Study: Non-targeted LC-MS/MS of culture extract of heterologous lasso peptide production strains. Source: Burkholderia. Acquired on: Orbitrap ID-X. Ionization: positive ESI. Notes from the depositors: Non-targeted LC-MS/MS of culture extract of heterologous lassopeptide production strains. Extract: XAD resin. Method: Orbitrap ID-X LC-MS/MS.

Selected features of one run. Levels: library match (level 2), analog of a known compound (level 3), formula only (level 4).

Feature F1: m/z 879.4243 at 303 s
244.093 : 999 (C9H14N3O5+)
233.129 : 960 (C13H17N2O2+)
376.187 : 902
261.124 : 841 (C14H17N2O3+)
391.162 : 555
504.243 : 299 (C23H38NO11+)
133.061 : 223 (C4H9N2O3+)
216.098 : 184 (C8H14N3O4+)
279.134 : 166
116.071 : 141 (C5H10NO2+)
764.358 : 134
476.250 : 120
136.076 : 117 (C8H10NO+)
198.088 : 114 (C8H12N3O3+)
129.066 : 113 (C5H9N2O2+)
346.140 : 95 (C17H20N3O5+)
226.083 : 90
120.081 : 84 (C8H10N+)
233.165 : 75 (C14H21N2O+)
489.269 : 69 (C24H41O10+)
601.294 : 57
183.149 : 49 (C10H19N2O+)
147.076 : 47 (C5H11N2O3+)
736.364 : 46
459.220 : 43 (C18H31N6O8+)
261.158 : 41
573.300 : 39
363.166 : 39
Best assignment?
C43H59N8O12+; most likely C43H58N8O12 as [M+H]+. No structure assigned. (p = 0.95)

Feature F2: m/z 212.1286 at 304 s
168.102 : 999 (C9H14NO2+ loss of C2H4O)
86.060 : 855 (C4H8NO+)
53.038 : 767 (C4H5+)
81.033 : 625 (C5H5O+)
112.076 : 552 (C6H10NO+)
138.091 : 447 (C8H12NO+ loss of C3H6O2)
58.065 : 360 (C3H8N+)
110.060 : 198 (C6H8NO+)
150.091 : 185 (C9H12NO+ loss of C2H6O2)
70.065 : 182 (C4H8N+)
57.033 : 176 (C3H5O+)
98.060 : 172 (C5H8NO+)
140.107 : 168 (C8H14NO+ loss of C3H4O2)
94.065 : 159 (C6H8N+)
99.044 : 134 (C5H7O2+)
95.085 : 131 (C7H11+)
83.049 : 101 (C5H7O+)
95.049 : 73 (C6H7O+)
110.096 : 72 (C7H12N+)
212.128 : 71 (C11H18NO3+ precursor)
67.054 : 71 (C5H7+)
71.049 : 70 (C4H7O+)
55.054 : 68 (C4H7+)
82.065 : 67 (C5H8N+)
108.081 : 66 (C7H10N+)
122.096 : 65 (C8H12N+ loss of C3H6O3)
68.049 : 62 (C4H6N+)
84.081 : 60 (C5H10N+)
What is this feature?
Composition C11H18NO3+; not identified further. (p = 1.00)

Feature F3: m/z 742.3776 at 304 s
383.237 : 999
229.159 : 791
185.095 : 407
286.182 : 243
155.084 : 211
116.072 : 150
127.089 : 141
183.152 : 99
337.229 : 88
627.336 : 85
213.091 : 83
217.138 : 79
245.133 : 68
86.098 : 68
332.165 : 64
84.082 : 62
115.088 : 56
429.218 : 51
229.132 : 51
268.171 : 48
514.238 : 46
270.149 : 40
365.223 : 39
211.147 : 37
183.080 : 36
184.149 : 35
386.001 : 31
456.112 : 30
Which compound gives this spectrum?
No confident match or formula.

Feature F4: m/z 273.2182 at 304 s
84.081 : 999 (C5H10N+)
129.102 : 397 (C6H13N2O+)
130.086 : 329 (C6H12NO2+ (*C(CCCCN)C(=O)O))
57.070 : 235 (C4H9+ (*CCCC))
147.113 : 114 (C6H15N2O2+ (*NC(CCCCN)C(=O)O))
67.054 : 30 (C5H7+)
What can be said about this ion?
Neutral formula C14H28N2O3 ([M+H]+); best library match Lys-C8:0, SMILES CCCCCCCC(=O)NC(CCCCN)C(=O)O. Regioisomers cannot be ruled out by MS2.

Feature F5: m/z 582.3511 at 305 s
86.096 : 999 (C5H12N+)
116.071 : 846 (C5H10NO2+)
368.220 : 445 (C20H32O6+•)
255.135 : 428 (C12H19N2O4+)
227.140 : 372 (C11H19N2O3+)
110.071 : 203 (C5H8N3+)
203.103 : 169 (C8H15N2O4+)
215.140 : 124 (C10H19N2O3+)
199.145 : 114 (C10H19N2O2+)
467.289 : 110
340.225 : 105
140.071 : 84 (C7H10NO2+)
74.060 : 78 (C3H8NO+)
231.099 : 72
251.151 : 60 (C12H19N4O2+)
84.044 : 57 (C4H6NO+)
439.296 : 54 (C27H39N2O3+)
171.077 : 53
183.150 : 46 (C10H19N2O+)
84.081 : 40
185.092 : 38
185.165 : 38
120.081 : 35
102.055 : 34
199.071 : 34
223.156 : 33
312.229 : 33
Best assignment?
C28H48N5O8+; most likely C28H47N5O8 as [M+H]+. No structure assigned. (p = 0.91)

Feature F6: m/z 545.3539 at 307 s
89.060 : 999 (C4H9O2+)
133.086 : 506
87.044 : 203 (C4H7O2+)
122.071 : 189
147.102 : 98 (C7H15O3+)
267.135 : 84
103.075 : 79 (C5H11O2+)
177.113 : 78 (C8H17O4+)
116.071 : 73
149.083 : 70
84.081 : 55
72.081 : 55
101.060 : 53 (C5H9O2+)
167.094 : 33
Best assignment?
Composition C25H53O12+; not identified further. (p = 0.96)

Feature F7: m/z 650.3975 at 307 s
103.039 : 999 (C4H7O3+)
89.060 : 456 (C4H9O2+)
87.044 : 295 (C4H7O2+)
133.086 : 291
440.298 : 158
537.351 : 94
439.294 : 86
147.065 : 79 (C6H11O4+)
183.150 : 76
117.055 : 59 (C5H9O3+)
211.145 : 58
86.096 : 57
177.113 : 55 (C8H17O4+)
98.060 : 49
131.070 : 41 (C6H11O3+)
103.075 : 34
235.118 : 32
126.055 : 32
Best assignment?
C28H60NO15+; most likely C28H56O15 as [M+NH4]+. No structure assigned. Likely class: Carboxylic acids and derivatives. (p = 0.94).
Possible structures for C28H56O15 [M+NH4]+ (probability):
0.06 CCOC(=O)COCCOCCOCCOCCOCCOCCOCCOCCOCCOCCOCCOCCO (in silico)
0.04 COC(=O)CCOCCOCCOCCOCCOCCOCCOCCOCCOCCOCCOCCOCCO
0.90 not listed

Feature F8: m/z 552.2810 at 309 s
492.259 : 999 (C26H38NO8+ loss of C2H4O2)
98.060 : 428 (C5H8NO+)
208.133 : 324 (C12H18NO2+)
250.144 : 247 (C14H20NO3+)
154.086 : 218 (C8H12NO2+)
334.201 : 195 (C19H28NO4+)
135.080 : 171 (C9H11O+)
474.249 : 168 (C26H36NO7+ loss of C2H6O3)
268.155 : 154 (C14H22NO4+)
99.044 : 153 (C5H7O2+)
107.085 : 144 (C8H11+)
110.096 : 142 (C7H12N+)
552.280 : 132 (C28H42NO10+ precursor)
251.151 : 112 (C14H21NO3+•)
152.107 : 99 (C9H14NO+)
95.049 : 98 (C6H7O+)
232.133 : 96 (C14H18NO2+)
136.075 : 90 (C8H10NO+)
128.107 : 79 (C7H14NO+)
180.138 : 77 (C11H18NO+)
190.122 : 77 (C12H16NO+)
170.117 : 68 (C9H16NO2+)
222.149 : 67 (C13H20NO2+)
534.271 : 65 (C28H40NO9+ loss of H2O)
161.096 : 63 (C11H13O+)
141.054 : 62 (C7H9O3+)
150.091 : 61 (C9H12NO+)
81.033 : 61 (C5H5O+)
Which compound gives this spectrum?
Composition C28H42NO10+; not identified further. (p = 1.00)
